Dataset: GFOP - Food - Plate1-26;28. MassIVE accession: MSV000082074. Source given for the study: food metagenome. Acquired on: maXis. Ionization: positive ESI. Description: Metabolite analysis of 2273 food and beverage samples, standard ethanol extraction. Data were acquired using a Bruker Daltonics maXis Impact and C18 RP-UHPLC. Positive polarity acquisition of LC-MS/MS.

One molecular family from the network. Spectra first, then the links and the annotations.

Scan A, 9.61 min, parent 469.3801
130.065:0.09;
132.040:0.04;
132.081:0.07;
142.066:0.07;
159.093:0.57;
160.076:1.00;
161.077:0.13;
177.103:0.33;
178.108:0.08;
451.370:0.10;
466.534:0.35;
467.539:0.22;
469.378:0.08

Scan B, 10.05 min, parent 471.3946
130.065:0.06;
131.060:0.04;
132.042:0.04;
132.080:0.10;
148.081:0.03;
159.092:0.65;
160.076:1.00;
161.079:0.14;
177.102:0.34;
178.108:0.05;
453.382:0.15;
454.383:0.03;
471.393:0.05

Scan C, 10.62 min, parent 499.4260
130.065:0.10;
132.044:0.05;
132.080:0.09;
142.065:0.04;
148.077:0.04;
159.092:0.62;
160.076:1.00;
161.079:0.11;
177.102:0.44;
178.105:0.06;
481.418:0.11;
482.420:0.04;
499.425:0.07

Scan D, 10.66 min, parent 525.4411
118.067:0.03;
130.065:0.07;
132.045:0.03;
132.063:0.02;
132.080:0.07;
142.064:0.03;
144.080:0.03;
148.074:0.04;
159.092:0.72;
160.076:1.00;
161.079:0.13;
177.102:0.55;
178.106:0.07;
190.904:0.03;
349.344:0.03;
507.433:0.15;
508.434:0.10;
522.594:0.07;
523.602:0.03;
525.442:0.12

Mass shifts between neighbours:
C vs B: delta m/z 28.031, +C2H4
D vs B: delta m/z 54.047, +C4H6
B vs A: delta m/z 2.015, +H2

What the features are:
B: [M+H]+ of C30H50N2O2. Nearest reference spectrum N-arachinoyl-5-hydroxytryptamide, CCCCCCCCCCCCCCCCCCCC(=O)NCCc1c[nH]c2ccc(O)cc12; the fit is partial, so an isomer is as likely. The spectrum does not place double bonds or branches.
C: [M+H]+, C32H54N2O2, C(CCCCC)CCCCCCCCCCCCCCCC(=O)NCCc1c[nH]c2ccc(O)cc12, N-behenoyl-5-hydroxytryptamide [level 2] Chain isomers are possible.
D: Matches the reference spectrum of FA 24:1 amide of serotonin: C34H56N2O2, ion [M+H]+.
A: FA 20:1 amide of serotonin, C30H48N2O2, [M+H]+ (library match).
